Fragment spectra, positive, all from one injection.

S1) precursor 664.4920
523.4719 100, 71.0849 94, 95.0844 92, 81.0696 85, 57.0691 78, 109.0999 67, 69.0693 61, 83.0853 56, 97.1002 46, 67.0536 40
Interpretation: Main product ions: 523.4719 C33H63O4+, 109.0999 C8H13+, 95.0844 C7H11+, 81.0696 C6H9+, 71.0849 C5H11+, 57.0691 C4H9+. phosphatidylethanolamine; PE 30:0; C35H70NO8P; [M+H]+. Only the total of carbons and double bonds is known. Retention 10.1 min.

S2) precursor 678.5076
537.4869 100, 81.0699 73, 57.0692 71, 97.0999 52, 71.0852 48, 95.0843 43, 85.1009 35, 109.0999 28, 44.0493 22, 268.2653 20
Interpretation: Assigned ions: 537.4869 C34H65O4+, 81.0699 C6H9+. Fragments are those of a phosphatidylethanolamine. Mass fits PE 31:0, C36H72NO8P, as [M+H]+. Retention 10.3 min.

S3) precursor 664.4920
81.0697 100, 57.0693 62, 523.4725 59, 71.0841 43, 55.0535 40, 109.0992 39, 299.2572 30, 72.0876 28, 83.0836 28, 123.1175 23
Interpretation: Fragments: 523.4725 C33H63O4+, 299.2572 C18H35O3+, 81.0697 C6H9+, 57.0693 C4H9+, 55.0535 C4H7+. Lipid: PE 30:0 (C35H70NO8P, [M+H]+). Retention 10.3 min.

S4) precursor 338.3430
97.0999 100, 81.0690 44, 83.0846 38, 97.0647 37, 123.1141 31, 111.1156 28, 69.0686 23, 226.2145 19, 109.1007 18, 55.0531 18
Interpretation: Fragments: 97.0999 C7H13+, 97.0647 C6H9O+, 83.0846 C6H11+, 81.0690 C6H9+. The ion is C22H44NO+. May be an in-source fragment. Retention 10.0 min.

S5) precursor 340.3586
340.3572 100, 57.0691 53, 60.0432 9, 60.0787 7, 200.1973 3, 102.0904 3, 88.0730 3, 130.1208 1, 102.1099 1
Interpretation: The ion is C22H46NO+. Retention 10.1 min.

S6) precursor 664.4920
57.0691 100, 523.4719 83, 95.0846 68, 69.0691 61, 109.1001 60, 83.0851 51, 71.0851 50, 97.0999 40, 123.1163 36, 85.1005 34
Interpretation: Assigned ions: 523.4719 C33H63O4+, 95.0846 C7H11+, 57.0691 C4H9+. [M+H]+ of PE 30:0, C35H70NO8P (rule-based lipid annotation). Only the total of carbons and double bonds is known. Retention 10.2 min.

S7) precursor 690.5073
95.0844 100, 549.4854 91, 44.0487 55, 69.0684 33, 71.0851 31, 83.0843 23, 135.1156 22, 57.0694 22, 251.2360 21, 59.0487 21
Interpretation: Fragments: 549.4854 C35H65O4+, 95.0844 C7H11+, 44.0487 C2H6N+. phosphatidylethanolamine; PE 32:1; C37H72NO8P; [M+H]+. Retention 10.2 min.

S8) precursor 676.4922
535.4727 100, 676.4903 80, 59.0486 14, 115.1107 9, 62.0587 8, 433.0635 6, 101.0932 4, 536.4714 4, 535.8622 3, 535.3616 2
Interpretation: Peaks explained: 535.4727 C34H63O4+, 115.1107 C7H15O+, 59.0486 C3H7O+. [M+H]+ of PE 31:1, C36H70NO8P (rule-based lipid annotation). Sum composition; the individual chains are not resolved. Retention 10.0 min.

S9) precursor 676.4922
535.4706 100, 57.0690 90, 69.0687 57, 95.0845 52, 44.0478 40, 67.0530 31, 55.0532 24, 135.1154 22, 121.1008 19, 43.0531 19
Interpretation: Assigned ions: 535.4706 C34H63O4+, 57.0690 C4H9+. Lipid: PE 31:1 (C36H70NO8P, [M+H]+). Retention 10.0 min.

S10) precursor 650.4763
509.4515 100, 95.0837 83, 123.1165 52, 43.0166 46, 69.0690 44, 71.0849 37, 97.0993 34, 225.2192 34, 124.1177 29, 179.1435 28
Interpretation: Fragment formulas: 123.1165 C9H15+, 71.0849 C5H11+, 69.0690 C5H9+. Lipid: PE 29:0 (C34H68NO8P, [M+H]+). Retention 10.0 min.

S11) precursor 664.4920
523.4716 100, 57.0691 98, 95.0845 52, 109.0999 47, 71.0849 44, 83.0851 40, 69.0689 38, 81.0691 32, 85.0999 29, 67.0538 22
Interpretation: Fragment formulas: 523.4716 C33H63O4+, 109.0999 C8H13+, 95.0845 C7H11+, 57.0691 C4H9+. [M+H]+ of PE 30:0, C35H70NO8P (rule-based lipid annotation). Retention 10.1 min.

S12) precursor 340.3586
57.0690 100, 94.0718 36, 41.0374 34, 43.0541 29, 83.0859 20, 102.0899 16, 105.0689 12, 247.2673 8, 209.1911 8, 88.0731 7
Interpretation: Assigned ions: 83.0859 C6H11+, 57.0690 C4H9+, 43.0541 C3H7+. The ion is C22H46NO+. Retention 10.1 min.

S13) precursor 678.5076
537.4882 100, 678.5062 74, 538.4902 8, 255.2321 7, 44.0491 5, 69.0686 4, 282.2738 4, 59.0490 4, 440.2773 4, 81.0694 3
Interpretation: Fragment formulas: 537.4882 C34H65O4+, 255.2321 C16H31O2+. phosphatidylethanolamine; PE 31:0; C36H72NO8P; [M+H]+. Retention 10.3 min.

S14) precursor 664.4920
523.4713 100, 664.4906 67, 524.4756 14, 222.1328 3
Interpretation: Level 3: PE 30:0 | C35H70NO8P | [M+H]+. Retention 10.1 min.

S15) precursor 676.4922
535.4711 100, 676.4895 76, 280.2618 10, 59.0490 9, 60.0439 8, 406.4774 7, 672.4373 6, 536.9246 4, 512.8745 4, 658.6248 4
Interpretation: Peaks explained: 535.4711 C34H63O4+, 280.2618 C18H34NO+, 59.0490 C3H7O+. PE 31:1, C36H70NO8P, [M+H]+; phosphatidylethanolamine by its class-specific fragments. Retention 10.2 min.

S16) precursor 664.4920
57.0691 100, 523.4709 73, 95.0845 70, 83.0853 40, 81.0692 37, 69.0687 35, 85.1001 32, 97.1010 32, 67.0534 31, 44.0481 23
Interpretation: Assigned ions: 523.4709 C33H63O4+, 95.0845 C7H11+, 83.0853 C6H11+, 81.0692 C6H9+, 69.0687 C5H9+, 57.0691 C4H9+. phosphatidylethanolamine; PE 30:0; C35H70NO8P; [M+H]+. Retention 10.1 min.

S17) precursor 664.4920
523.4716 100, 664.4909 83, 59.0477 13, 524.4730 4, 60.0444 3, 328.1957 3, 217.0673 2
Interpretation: Level 3: PE 30:0 | C35H70NO8P | [M+H]+. Only the total of carbons and double bonds is known. Retention 10.2 min.

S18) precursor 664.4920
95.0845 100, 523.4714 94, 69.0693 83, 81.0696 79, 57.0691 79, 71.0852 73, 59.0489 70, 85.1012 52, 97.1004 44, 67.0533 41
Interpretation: Main product ions: 523.4714 C33H63O4+, 95.0845 C7H11+. PE 30:0, C35H70NO8P, [M+H]+; phosphatidylethanolamine by its class-specific fragments. Retention 10.1 min.

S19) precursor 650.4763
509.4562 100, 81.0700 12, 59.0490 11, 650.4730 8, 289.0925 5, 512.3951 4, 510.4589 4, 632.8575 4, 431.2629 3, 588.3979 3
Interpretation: Fragments: 509.4562 C32H61O4+, 81.0700 C6H9+, 59.0490 C3H7O+. [M+H]+ of PE 29:0, C34H68NO8P (rule-based lipid annotation). Retention 10.0 min.

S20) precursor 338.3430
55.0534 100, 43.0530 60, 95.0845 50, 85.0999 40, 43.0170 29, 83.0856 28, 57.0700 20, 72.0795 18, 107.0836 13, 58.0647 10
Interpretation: Fragments: 95.0845 C7H11+, 85.0999 C6H13+, 55.0534 C4H7+, 43.0170 C2H3O+. The ion is C22H44NO+. May be an in-source fragment. Retention 10.0 min.

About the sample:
MS platform: 6545 Q-TOF LC/MS
Study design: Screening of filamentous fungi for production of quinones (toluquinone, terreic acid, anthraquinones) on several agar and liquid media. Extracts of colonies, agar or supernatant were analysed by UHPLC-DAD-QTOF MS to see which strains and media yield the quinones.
Run type: blank
Project: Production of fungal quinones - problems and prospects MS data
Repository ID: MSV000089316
